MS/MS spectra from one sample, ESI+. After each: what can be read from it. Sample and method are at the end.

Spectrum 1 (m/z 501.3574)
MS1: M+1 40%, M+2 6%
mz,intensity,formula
83.0500,380,C5H7O+
95.0496,568,C6H7O+
99.9317,145,
111.0444,999,C6H7O2+
119.0858,620,C9H11+
161.1411,182,
177.0919,287,C11H13O2+
231.2435,190,
259.1178,174,
367.2849,853,C22H39O4+
501.3562,357,C31H49O5+ (precursor)
Which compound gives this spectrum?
Ion formula probably C31H49O5+. Estimated probability 0.50. Eluted at 364 s. Energy setting: 25.

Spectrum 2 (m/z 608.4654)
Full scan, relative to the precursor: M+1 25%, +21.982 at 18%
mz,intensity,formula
86.0971,60,C5H12N+
104.1075,797,C5H14NO+
125.0007,32,
184.0734,999,C5H15NO4P+
590.4526,95,
608.4649,323,C32H67NO7P+ (precursor)
Best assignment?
LPC 24:0, C32H66NO7P, [M+H]+; lysophosphatidylcholine by its class-specific fragments. Eluted at 401 s. Energy setting: 25.

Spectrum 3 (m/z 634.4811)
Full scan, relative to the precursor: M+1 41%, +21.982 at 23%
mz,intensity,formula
86.0971,55,C5H12N+
104.1075,817,C5H14NO+
184.0734,999,C5H15NO4P+
230.2817,45,
616.4710,111,C34H67NO6P+
634.4777,308,C34H69NO7P+ (precursor)
Annotation?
C34H69NO7P+; most likely C34H68NO7P as [M+H]+. No structure assigned. Class: Glycerophospholipids. Estimated probability 1.00. Eluted at 403 s. Energy setting: 25.

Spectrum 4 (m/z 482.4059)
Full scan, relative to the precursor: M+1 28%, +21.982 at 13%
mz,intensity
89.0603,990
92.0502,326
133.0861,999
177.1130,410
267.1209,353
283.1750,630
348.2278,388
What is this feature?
Ion formula C25H56NO7+; adduct and structure open. Estimated probability 1.00. Eluted at 379 s. Energy setting: 25.

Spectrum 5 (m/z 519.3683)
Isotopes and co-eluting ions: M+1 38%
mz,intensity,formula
81.0341,149,C5H5O+
81.0705,128,C6H9+
83.0498,357,C5H7O+
83.0861,93,C6H11+
85.0291,104,C4H5O2+
85.1017,96,C6H13+
95.0858,164,C7H11+
97.1017,79,C7H13+
107.0859,148,C8H11+
109.1016,82,C8H13+
111.0445,767,C6H7O2+
119.0856,236,C9H11+
123.1171,55,C9H15+
129.0548,999,C6H9O3+
133.0646,187,C9H9O+
135.0805,716,C9H11O+
239.2363,172,
385.2937,132,
Best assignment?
Ion formula probably C31H51O6+. Estimated probability 0.66. Eluted at 392 s. Energy setting: 25.

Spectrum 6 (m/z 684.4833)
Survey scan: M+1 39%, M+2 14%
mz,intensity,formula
119.0859,999,C9H11+
129.0547,34,
653.4439,30,
Annotation?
Level 4: C41H65NO7 | [M+H]+. Eluted at 390 s. Energy setting: 25.

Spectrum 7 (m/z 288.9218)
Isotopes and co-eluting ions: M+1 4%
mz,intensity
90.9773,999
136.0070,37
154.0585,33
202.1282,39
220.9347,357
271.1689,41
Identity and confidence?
No confident match or formula. Eluted at 388 s. Energy setting: 25.

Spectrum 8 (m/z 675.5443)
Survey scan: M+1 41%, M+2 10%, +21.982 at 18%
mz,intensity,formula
86.0971,39,
184.0735,999,C5H15NO4P+
Identity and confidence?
C37H76N2O6P+; most likely C37H75N2O6P as [M+H]+. No structure assigned. Estimated probability 0.96. Eluted at 414 s. Energy setting: 25.

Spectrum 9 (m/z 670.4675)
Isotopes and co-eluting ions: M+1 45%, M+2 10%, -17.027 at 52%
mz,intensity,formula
119.0859,999,C9H11+
What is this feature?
Ion formula probably C40H64NO7+. Estimated probability 0.77. Eluted at 394 s. Energy setting: 25.

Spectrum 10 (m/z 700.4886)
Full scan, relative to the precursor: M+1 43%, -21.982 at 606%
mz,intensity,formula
86.0971,271,C5H12N+
109.1017,36,
146.9819,999,C2H5NaO4P+
211.2052,38,
413.2068,34,C19H35NaO6P+
495.4417,312,
517.4237,480,C31H58NaO4+
641.4155,375,
700.4874,340,C36H72NNaO8P+ (precursor)
Identity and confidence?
Lipid PC 28:0 (C36H72NO8P, [M+Na]+), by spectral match. Sum composition; the individual chains are not resolved. Eluted at 424 s. Energy setting: 25.

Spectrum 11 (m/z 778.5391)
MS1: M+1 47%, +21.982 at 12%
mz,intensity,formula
86.0971,52,C5H12N+
184.0734,999,C5H15NO4P+
What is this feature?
C44H77NO8P+; most likely C44H76NO8P as [M+H]+. No structure assigned. Class: Glycerophospholipids. Estimated probability 0.97. Eluted at 412 s. Energy setting: 25.

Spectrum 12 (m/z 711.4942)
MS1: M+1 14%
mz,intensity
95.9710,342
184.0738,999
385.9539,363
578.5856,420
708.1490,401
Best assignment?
Unassigned. Eluted at 364 s. Energy setting: 25.

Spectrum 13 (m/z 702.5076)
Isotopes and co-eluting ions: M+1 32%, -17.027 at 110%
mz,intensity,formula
89.0603,94,
119.0856,92,C9H11+
120.0888,74,
133.0854,82,
184.0733,999,C5H15NO4P+
526.5810,50,
580.5234,238,
Identity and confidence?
phosphatidylcholine; PC 30:2; C38H72NO8P; [M+H]+. Only the total of carbons and double bonds is known. Eluted at 389 s. Energy setting: 25.

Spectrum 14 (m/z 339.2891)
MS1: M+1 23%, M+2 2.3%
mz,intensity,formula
81.0706,145,C6H9+
83.0862,185,C6H11+
85.1019,42,C6H13+
93.0705,38,C7H9+
95.0861,192,C7H11+
97.0653,41,C6H9O+
97.1018,140,C7H13+
107.0859,51,C8H11+
109.1017,130,C8H13+
111.1173,82,C8H15+
121.1014,139,C9H13+
123.1171,50,C9H15+
125.0964,37,C8H13O+
135.1169,122,C10H15+
139.1121,36,C9H15O+
149.1329,80,C11H17+
265.2524,46,
339.2895,999,C21H39O3+ (precursor)
Which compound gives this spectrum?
Ion formula C21H39O3+; adduct and structure open. Class: Glycerolipids. Estimated probability 1.00. Eluted at 396 s. Energy setting: 25.

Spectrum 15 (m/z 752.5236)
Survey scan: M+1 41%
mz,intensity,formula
86.0971,39,
184.0735,999,C5H15NO4P+
What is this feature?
PC 34:5, C42H74NO8P, [M+H]+; phosphatidylcholine by its class-specific fragments. Eluted at 384 s. Energy setting: 25.

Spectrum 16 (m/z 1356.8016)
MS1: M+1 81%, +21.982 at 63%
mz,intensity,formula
84.0452,31,
126.0553,163,C6H8NO2+
138.0551,115,C7H8NO2+
144.0657,136,C6H10NO3+
168.0659,64,C8H10NO3+
186.0762,368,C8H12NO4+
204.0869,999,C8H14NO5+
264.2686,388,
274.0923,160,
282.2790,44,
292.1025,74,
366.1395,73,
502.4982,47,
520.5093,185,
682.5632,50,
What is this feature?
Ion formula C65H118N3O26+; adduct and structure open. Class: Sphingolipids. Estimated probability 0.98. Eluted at 394 s. Energy setting: 25.

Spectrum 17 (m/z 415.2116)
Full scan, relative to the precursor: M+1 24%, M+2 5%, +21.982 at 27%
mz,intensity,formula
119.0858,999,C9H11+
397.4249,59,
What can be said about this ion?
Ion formula C24H31O6+; adduct and structure open. Estimated probability 0.92. Eluted at 403 s. Energy setting: 25.
Possible structures (probability): Schizandrin, COc1cc2c(c(OC)c1OC)-c1c(cc(OC)c(OC)c1OC)CC(C)(O)C(C)C2 as [M+H-H2O]+ (30%); CCc1ccc(C2OC3COC(c4ccc(CC)cc4)OC3C(C(O)CO)O2)cc1 as [M+H]+ (4%); Dimethyldibenzylidene sorbitol, Cc1ccc(C2OC3COC(c4ccc(C)c(C)c4)OC3C(C(O)CO)O2)cc1C as [M+H]+ (3%); other (63%)

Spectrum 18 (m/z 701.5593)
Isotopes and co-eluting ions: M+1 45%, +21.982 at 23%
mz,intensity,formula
86.0971,50,C5H12N+
146.9819,42,
184.0735,999,C5H15NO4P+
What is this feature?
C39H78N2O6P+; most likely C39H77N2O6P as [M+H]+. No structure assigned. Estimated probability 1.00. Eluted at 421 s. Energy setting: 25.

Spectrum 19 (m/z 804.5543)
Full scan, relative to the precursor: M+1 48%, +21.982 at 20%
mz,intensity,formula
86.0971,58,C5H12N+
184.0735,999,C5H15NO4P+
What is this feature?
C46H79NO8P+; most likely C46H78NO8P as [M+H]+. No structure assigned. Class: Glycerophospholipids. Estimated probability 0.98. Eluted at 425 s. Energy setting: 25.

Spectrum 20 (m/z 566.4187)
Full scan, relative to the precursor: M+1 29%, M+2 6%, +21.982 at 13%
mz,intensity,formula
134.0554,83,
145.9096,82,
161.9301,82,
167.0410,96,
209.1675,89,
414.3580,93,
425.3996,999,C27H53O3+
541.2407,114,
544.4699,95,
What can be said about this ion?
Fragments are those of a lysophosphatidylethanolamine. Mass fits LPE 24:0, C29H60NO7P, as [M+H]+. Branching and the place of the chain on the backbone are not determined. Eluted at 411 s. Energy setting: 25.

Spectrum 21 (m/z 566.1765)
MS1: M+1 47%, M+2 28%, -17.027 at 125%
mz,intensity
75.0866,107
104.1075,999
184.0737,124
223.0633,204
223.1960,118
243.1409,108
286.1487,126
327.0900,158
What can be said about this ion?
Unknown. Eluted at 367 s. Energy setting: 25.

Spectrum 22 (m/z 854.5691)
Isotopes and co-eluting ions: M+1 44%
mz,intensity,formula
86.0969,60,C5H12N+
184.0735,999,C5H15NO4P+
580.5209,35,
Which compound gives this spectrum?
Lipid: PC 42:10 (C50H80NO8P, [M+H]+). Sum composition; the individual chains are not resolved. Eluted at 425 s. Energy setting: 25.

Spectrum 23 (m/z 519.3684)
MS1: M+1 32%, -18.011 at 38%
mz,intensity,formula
81.0343,130,C5H5O+
81.0706,170,C6H9+
83.0498,190,C5H7O+
83.0862,265,C6H11+
85.1019,242,C6H13+
95.0861,463,C7H11+
97.1019,89,C7H13+
107.0862,225,C8H11+
109.1016,161,C8H13+
111.0445,999,C6H7O2+
112.0705,85,
119.0859,217,C9H11+
123.1173,121,C9H15+
129.0549,754,C6H9O3+
135.0805,769,C9H11O+
230.8941,80,
239.2364,417,
385.2961,173,C22H41O5+
Best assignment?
Ion formula probably C31H51O6+. Estimated probability 0.66. Eluted at 363 s. Energy setting: 25.

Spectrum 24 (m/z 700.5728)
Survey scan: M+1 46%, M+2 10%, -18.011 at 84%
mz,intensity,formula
119.0858,96,C9H11+
131.8307,60,
184.0733,281,
252.2702,90,C17H34N+
264.2686,999,
282.2780,90,
502.4957,72,
520.5035,139,C38H64+•
630.2024,55,
675.9889,59,
Annotation?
Level 3: HexCer 18:1;O2/16:0 | C40H77NO8 | [M+H]+. Double-bond positions are not determined. Eluted at 400 s. Energy setting: 25.

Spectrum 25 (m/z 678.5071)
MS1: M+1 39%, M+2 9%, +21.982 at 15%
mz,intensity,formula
86.0971,36,
184.0735,999,C5H15NO4P+
Which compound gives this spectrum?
C36H73NO8P+; most likely C36H72NO8P as [M+H]+. No structure assigned. Estimated probability 1.00. Eluted at 422 s. Energy setting: 25.

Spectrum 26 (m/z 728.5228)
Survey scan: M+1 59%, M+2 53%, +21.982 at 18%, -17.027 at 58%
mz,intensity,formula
86.0970,66,C5H12N+
184.0734,999,C5H15NO4P+
580.5054,81,
728.5253,44,C40H75NO8P+ (precursor)
Best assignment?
Level 3: PC 32:3 | C40H74NO8P | [M+H]+. Eluted at 400 s. Energy setting: 25.

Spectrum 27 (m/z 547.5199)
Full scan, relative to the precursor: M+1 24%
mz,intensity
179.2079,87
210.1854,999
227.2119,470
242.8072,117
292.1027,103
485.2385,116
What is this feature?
Unknown. Eluted at 366 s. Energy setting: 25.

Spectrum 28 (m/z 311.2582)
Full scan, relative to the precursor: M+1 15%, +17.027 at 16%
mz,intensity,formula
81.0706,405,C6H9+
83.0862,418,C6H11+
88.9980,282,
95.0860,361,C7H11+
140.8228,293,
173.1883,308,
311.2577,999,C19H35O3+ (precursor)
Identity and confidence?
Ion formula C19H35O3+; adduct and structure open. Estimated probability 0.95. Eluted at 412 s. Energy setting: 25.
Possible structures for C19H36O4 [M+H-H2O]+ (probability): Avocadene 1-acetate, C=CCCCCCCCCCCCC(O)CC(O)COC(C)=O (17%); other (83%)

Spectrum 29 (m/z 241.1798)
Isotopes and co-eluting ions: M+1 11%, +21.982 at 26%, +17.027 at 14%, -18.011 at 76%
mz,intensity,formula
81.0706,455,C6H9+
93.0705,585,C7H9+
95.0857,689,C7H11+
113.0965,623,C7H13O+
116.8395,411,
121.1018,518,C9H13+
135.1160,518,
186.8158,402,
223.1703,999,C14H23O2+
Which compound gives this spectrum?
Ion formula C14H25O3+; adduct and structure open. Estimated probability 0.99. Eluted at 359 s. Energy setting: 25.

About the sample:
Mass spectrometer: Thermo Q Exactive Orbitrap
Run type: pooled QC
Method: positive ion mode
Sample: material: Renal cancer cells (RCC4); sample source: Renal cancer cells (RCC4) Factor Value[Ion; chromatography: Reversed phase; ACQUITY UPLC CSH C18 (150 x 2.1mm,1.7um)
Dataset: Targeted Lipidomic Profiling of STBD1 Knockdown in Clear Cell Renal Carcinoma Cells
